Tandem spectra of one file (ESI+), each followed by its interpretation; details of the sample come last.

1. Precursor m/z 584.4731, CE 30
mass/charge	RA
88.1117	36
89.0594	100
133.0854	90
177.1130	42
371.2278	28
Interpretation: The ion is C30H66NO9+. Confidence 0.97. It comes off at 1195 s.
Peak assignments: 89.0594 C4H9O2+; 133.0854 C6H13O3+; 371.2278 C16H35O9+

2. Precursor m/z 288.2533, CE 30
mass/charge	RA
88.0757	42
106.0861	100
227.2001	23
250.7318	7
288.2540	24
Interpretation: Lauryl diethanolamide, CCCCCCCCCCCC(=O)N(CCO)CCO or a close isomer (C16H33NO3, [M+H]+). Likely class: Fatty Acyls. Confidence 0.99. It comes off at 1196 s.
Peak assignments: 88.0757 C4H10NO+; 106.0861 C4H12NO2+ (loss of C12H22O); 227.2001 C14H27O2+ (loss of C2H7NO); 288.2540 C16H34NO3+ (precursor)
Possible structures for C16H33NO3 [M+H]+ (probability): Lauryl diethanolamide, CCCCCCCCCCCC(=O)N(CCO)CCO, p=16%; none of these, p=84%

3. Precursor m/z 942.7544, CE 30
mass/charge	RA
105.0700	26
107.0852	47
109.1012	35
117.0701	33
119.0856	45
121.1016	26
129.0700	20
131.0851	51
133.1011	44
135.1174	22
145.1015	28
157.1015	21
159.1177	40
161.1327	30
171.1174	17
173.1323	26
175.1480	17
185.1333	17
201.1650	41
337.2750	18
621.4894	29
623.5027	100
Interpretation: The ion is C61H100NO6+. Likely class: Glycerolipids. Confidence 1.00. It comes off at 1196 s.
Peak assignments: 105.0700 C8H9+; 107.0852 C8H11+; 109.1012 C8H13+; 117.0701 C9H9+; 119.0856 C9H11+; 121.1016 C9H13+; 129.0700 C10H9+; 131.0851 C10H11+; 133.1011 C10H13+; 135.1174 C10H15+; 145.1015 C11H13+; 157.1015 C12H13+; 161.1327 C12H17+; 171.1174 C13H15+; 173.1323 C13H17+; 175.1480 C13H19+; 337.2750 C24H35N+•; 621.4894 C44H63NO+•; 623.5027 C41H67O4+

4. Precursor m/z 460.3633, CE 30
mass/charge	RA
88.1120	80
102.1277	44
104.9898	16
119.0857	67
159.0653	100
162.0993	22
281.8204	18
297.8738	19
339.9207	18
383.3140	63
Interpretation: The ion is C25H50NO6+. Confidence 0.96. It comes off at 1196 s.
Peak assignments: 119.0857 C9H11+; 159.0653 C7H11O4+; 383.3140 C23H43O4+ (loss of C2H7NO2)

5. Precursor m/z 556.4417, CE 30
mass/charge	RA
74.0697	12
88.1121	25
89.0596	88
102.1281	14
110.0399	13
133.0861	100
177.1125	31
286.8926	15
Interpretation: The ion is C28H62NO9+. Likely class: Organooxygen compounds. Confidence 1.00. It comes off at 1196 s.
Peak assignments: 89.0596 C4H9O2+; 133.0861 C6H13O3+; 177.1125 C8H17O4+

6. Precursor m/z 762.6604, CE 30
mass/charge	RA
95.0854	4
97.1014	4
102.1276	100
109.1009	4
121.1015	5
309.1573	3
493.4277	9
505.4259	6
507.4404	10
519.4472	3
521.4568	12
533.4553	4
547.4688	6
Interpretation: The ion is C47H88NO6+. Likely class: Glycerolipids. Confidence 0.97. It comes off at 1196 s.
Peak assignments: 95.0854 C7H11+; 97.1014 C7H13+; 121.1015 C9H13+; 507.4404 C32H59O4+; 521.4568 C33H61O4+

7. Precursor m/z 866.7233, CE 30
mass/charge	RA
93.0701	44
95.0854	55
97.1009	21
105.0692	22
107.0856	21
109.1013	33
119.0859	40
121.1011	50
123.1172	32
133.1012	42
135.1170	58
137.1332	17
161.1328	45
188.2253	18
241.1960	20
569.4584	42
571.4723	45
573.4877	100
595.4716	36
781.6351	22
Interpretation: The ion is C55H96NO6+. Likely class: Glycerolipids. Confidence 1.00. It comes off at 1198 s.
Peak assignments: 93.0701 C7H9+; 95.0854 C7H11+; 97.1009 C7H13+; 105.0692 C8H9+; 107.0856 C8H11+; 109.1013 C8H13+; 119.0859 C9H11+; 121.1011 C9H13+; 123.1172 C9H15+; 133.1012 C10H13+; 135.1170 C10H15+; 137.1332 C10H17+; 161.1328 C12H17+; 571.4723 C37H63O4+; 573.4877 C37H65O4+; 595.4716 C39H63O4+

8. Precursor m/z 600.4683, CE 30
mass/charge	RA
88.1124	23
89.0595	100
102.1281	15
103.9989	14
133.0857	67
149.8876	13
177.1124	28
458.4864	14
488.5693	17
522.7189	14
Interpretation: The ion is C30H66NO10+. Likely class: Organooxygen compounds. Confidence 0.99. It comes off at 1198 s.
Peak assignments: 89.0595 C4H9O2+; 133.0857 C6H13O3+; 177.1124 C8H17O4+

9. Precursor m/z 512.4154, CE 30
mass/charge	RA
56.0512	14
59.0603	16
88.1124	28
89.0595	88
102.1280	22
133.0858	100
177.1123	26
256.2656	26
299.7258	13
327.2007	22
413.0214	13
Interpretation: The ion is C26H58NO8+. Likely class: Organooxygen compounds. Confidence 0.99. It comes off at 1198 s.
Peak assignments: 89.0595 C4H9O2+; 133.0858 C6H13O3+; 177.1123 C8H17O4+; 327.2007 C14H31O8+ (loss of C12H27N)

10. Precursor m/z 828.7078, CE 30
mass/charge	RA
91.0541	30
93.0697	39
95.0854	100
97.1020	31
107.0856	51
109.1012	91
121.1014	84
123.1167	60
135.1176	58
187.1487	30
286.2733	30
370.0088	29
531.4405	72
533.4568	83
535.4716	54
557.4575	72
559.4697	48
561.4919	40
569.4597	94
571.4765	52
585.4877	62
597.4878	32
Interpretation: The ion is C52H94NO6+. Likely class: Glycerolipids. Confidence 1.00. It comes off at 1199 s.
Peak assignments: 91.0541 C7H7+; 93.0697 C7H9+; 95.0854 C7H11+; 97.1020 C7H13+; 107.0856 C8H11+; 109.1012 C8H13+; 121.1014 C9H13+; 123.1167 C9H15+; 135.1176 C10H15+; 187.1487 C14H19+; 286.2733 C17H36NO2+; 531.4405 C34H59O4+; 533.4568 C34H61O4+; 535.4716 C34H63O4+; 559.4697 C36H63O4+; 585.4877 C38H65O4+; 597.4878 C39H65O4+

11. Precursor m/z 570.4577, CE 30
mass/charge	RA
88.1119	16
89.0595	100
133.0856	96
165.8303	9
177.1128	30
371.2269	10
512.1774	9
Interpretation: C29H64NO9+; most likely C29H60O9 as [M+NH4]+. No structure assigned. Confidence 0.94. It comes off at 1199 s.
Peak assignments: 89.0595 C4H9O2+; 133.0856 C6H13O3+; 177.1128 C8H17O4+; 371.2269 C16H35O9+ (loss of C13H29N)
Possible structures for C29H60O9 [M+NH4]+ (probability): CCCCCCCCCCCC(C)OCCOCCOCCOCCOCCOCCOCCOCCO, p=26%; CCCCCCCCCCCCCOCCOCCOCCOCCOCCOCCOCCOCCO, p=14%; CCCCCCCCCCC(CC)OCCOCCOCCOCCOCCOCCOCCOCCO (in silico), p=4%; CCCCCCC(CCCCCC)OCCOCCOCCOCCOCCOCCOCCOCCO (in silico), p=3%; none of these, p=53%

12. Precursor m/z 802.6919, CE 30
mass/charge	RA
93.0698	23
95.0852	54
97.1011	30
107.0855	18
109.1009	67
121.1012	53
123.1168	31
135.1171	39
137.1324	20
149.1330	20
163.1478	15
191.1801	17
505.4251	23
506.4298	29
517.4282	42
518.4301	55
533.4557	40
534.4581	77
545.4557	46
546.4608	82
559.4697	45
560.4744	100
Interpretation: Lipid: TG 47:4 (C50H88O6, [M+NH4]+). It comes off at 1200 s.
Peak assignments: 93.0698 C7H9+; 95.0852 C7H11+; 97.1011 C7H13+; 107.0855 C8H11+; 109.1009 C8H13+; 121.1012 C9H13+; 123.1168 C9H15+; 135.1171 C10H15+; 137.1324 C10H17+; 149.1330 C11H17+; 163.1478 C12H19+; 191.1801 C14H23+; 505.4251 C32H57O4+; 533.4557 C34H61O4+; 545.4557 C35H61O4+; 559.4697 C36H63O4+

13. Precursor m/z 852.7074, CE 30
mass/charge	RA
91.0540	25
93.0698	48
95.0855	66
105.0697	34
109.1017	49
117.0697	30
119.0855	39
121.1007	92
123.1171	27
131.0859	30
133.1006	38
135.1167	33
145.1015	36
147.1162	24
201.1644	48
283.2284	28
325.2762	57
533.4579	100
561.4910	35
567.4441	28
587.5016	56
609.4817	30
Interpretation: The ion is C54H94NO6+. Likely class: Glycerolipids. Confidence 0.99. It comes off at 1200 s.
Peak assignments: 91.0540 C7H7+; 93.0698 C7H9+; 95.0855 C7H11+; 105.0697 C8H9+; 109.1017 C8H13+; 117.0697 C9H9+; 119.0855 C9H11+; 121.1007 C9H13+; 123.1171 C9H15+; 131.0859 C10H11+; 133.1006 C10H13+; 135.1167 C10H15+; 145.1015 C11H13+; 147.1162 C11H15+; 201.1644 C15H21+; 283.2284 C20H29N+•; 325.2762 C23H35N+•; 533.4579 C37H59NO+•; 561.4910 C39H63NO+•; 587.5016 C38H67O4+

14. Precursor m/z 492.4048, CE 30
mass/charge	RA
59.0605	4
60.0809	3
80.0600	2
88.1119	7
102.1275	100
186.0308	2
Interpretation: Ion formula probably C30H54NO4+. Confidence 0.65. It comes off at 1201 s.
Peak assignments: 88.1119 C5H14N+; 102.1275 C6H16N+

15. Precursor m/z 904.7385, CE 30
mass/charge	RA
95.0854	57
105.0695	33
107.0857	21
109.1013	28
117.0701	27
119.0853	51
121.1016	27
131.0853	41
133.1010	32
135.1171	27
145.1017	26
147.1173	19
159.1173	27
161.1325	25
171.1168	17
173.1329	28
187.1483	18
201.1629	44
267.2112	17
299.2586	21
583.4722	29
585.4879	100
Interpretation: Lipid: TG 55:9 (C58H94O6, [M+NH4]+). It comes off at 1201 s.
Peak assignments: 95.0854 C7H11+; 105.0695 C8H9+; 107.0857 C8H11+; 109.1013 C8H13+; 117.0701 C9H9+; 119.0853 C9H11+; 121.1016 C9H13+; 131.0853 C10H11+; 133.1010 C10H13+; 135.1171 C10H15+; 145.1017 C11H13+; 147.1173 C11H15+; 159.1173 C12H15+; 161.1325 C12H17+; 171.1168 C13H15+; 173.1329 C13H17+; 187.1483 C14H19+; 201.1629 C15H21+; 267.2112 C20H27+; 583.4722 C38H63O4+; 585.4879 C38H65O4+

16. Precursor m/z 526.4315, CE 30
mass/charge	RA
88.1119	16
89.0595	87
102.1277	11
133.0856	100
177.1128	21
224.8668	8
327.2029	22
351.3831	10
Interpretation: C27H60NO8+; most likely C27H56O8 as [M+NH4]+. No structure assigned. Likely class: Organooxygen compounds. Confidence 0.96. It comes off at 1201 s.
Possible structures for C27H56O8 [M+NH4]+ (probability): CCCCCCCCCCCCCOCCOCCOCCOCCOCCOCCOCCO, p=19%; CCCCCCCCCCCC(C)OCCOCCOCCOCCOCCOCCOCCO (in silico), p=10%; none of these, p=71%

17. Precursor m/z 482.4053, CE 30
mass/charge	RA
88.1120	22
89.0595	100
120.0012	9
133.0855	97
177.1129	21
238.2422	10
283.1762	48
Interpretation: The ion is C25H56NO7+. Likely class: Organooxygen compounds. Confidence 0.98. It comes off at 1201 s.

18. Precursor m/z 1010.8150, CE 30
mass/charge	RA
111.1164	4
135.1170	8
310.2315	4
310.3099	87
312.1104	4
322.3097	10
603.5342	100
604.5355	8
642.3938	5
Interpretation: C59H113NO9P+; most likely C59H112NO9P as [M+H]+. No structure assigned. Likely class: Glycerophospholipids. Confidence 0.91. It comes off at 1201 s.
Peak assignments: 111.1164 C8H15+; 135.1170 C10H15+; 310.3099 C20H40NO+; 322.3097 C21H40NO+; 603.5342 C39H71O4+
Possible structures for C59H112NO9P [M+H]+ (probability): CCCCCCCCC=CCCCCCCCC(=O)OCC(COP(=O)(O)OCCNC(=O)CCCCCCCCCCCCCCCCC)OC(=O)CCCCCCCC=CCCCCCCCC, p=44%; none of these, p=56%

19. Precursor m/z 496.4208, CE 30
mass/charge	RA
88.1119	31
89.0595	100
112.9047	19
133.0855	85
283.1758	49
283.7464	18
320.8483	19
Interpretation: The ion is C26H58NO7+. Confidence 0.92. It comes off at 1201 s.

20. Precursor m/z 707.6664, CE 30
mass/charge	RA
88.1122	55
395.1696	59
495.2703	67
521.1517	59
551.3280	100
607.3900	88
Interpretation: Not annotated. It comes off at 1201 s.

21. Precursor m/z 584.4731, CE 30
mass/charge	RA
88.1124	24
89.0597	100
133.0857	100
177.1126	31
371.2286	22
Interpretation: The ion is C30H66NO9+. Likely class: Organooxygen compounds. Confidence 0.97. It comes off at 1201 s.
Peak assignments: 89.0597 C4H9O2+; 133.0857 C6H13O3+; 177.1126 C8H17O4+

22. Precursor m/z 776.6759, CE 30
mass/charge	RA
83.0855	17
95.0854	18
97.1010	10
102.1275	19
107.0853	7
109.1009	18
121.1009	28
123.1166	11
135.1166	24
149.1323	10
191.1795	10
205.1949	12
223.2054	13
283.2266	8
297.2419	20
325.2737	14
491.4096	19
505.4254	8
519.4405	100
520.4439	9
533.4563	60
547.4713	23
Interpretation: The ion is C48H90NO6+. Likely class: Glycerolipids. Confidence 1.00. It comes off at 1202 s.
Peak assignments: 83.0855 C6H11+; 95.0854 C7H11+; 97.1010 C7H13+; 107.0853 C8H11+; 109.1009 C8H13+; 121.1009 C9H13+; 123.1166 C9H15+; 135.1166 C10H15+; 149.1323 C11H17+; 191.1795 C14H23+; 205.1949 C15H25+; 223.2054 C15H27O+; 283.2266 C17H31O3+; 297.2419 C18H33O3+; 325.2737 C20H37O3+; 491.4096 C31H55O4+; 505.4254 C32H57O4+; 519.4405 C33H59O4+; 533.4563 C34H61O4+; 547.4713 C35H63O4+

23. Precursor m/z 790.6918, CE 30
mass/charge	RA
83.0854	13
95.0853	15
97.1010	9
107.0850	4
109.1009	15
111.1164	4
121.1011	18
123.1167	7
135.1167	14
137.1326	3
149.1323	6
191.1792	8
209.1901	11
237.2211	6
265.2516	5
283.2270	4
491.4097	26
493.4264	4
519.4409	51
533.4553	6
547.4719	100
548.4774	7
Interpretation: triacylglycerol; TG 46:3; C49H88O6; [M+NH4]+. It comes off at 1202 s.
Peak assignments: 83.0854 C6H11+; 95.0853 C7H11+; 97.1010 C7H13+; 109.1009 C8H13+; 111.1164 C8H15+; 121.1011 C9H13+; 123.1167 C9H15+; 135.1167 C10H15+; 149.1323 C11H17+; 191.1792 C14H23+; 209.1901 C14H25O+; 237.2211 C16H29O+; 265.2516 C18H33O+; 491.4097 C31H55O4+; 519.4409 C33H59O4+; 533.4553 C34H61O4+; 547.4719 C35H63O4+

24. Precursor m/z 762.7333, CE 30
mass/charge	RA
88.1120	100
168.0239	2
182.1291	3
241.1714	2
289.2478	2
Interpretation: No confident match or formula. It comes off at 1202 s.

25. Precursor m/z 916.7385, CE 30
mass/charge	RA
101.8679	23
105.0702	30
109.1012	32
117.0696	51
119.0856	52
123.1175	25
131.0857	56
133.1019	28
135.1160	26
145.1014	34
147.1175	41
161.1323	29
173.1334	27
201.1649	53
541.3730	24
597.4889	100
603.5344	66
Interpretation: The ion is C59H98NO6+. Likely class: Glycerolipids. Confidence 1.00. It comes off at 1202 s.
Peak assignments: 105.0702 C8H9+; 109.1012 C8H13+; 117.0696 C9H9+; 119.0856 C9H11+; 123.1175 C9H15+; 131.0857 C10H11+; 133.1019 C10H13+; 135.1160 C10H15+; 145.1014 C11H13+; 147.1175 C11H15+; 161.1323 C12H17+; 597.4889 C42H63NO+•; 603.5344 C39H71O4+

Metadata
Species: Caenorhabditis elegans
Mass spectrometer: Thermo Orbitrap ID-X Tribrid
Study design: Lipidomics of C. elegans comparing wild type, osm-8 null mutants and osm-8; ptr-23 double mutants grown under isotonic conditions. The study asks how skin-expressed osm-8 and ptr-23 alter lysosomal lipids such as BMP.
Sample metadata: material: whole worms (day 1 adults); genotype: osm-8(dr170) mutant; method: positive mode lipidomics, C18; time: day 1 adult; medium: NGM plates with OP50, 51 mM NaCl
Project: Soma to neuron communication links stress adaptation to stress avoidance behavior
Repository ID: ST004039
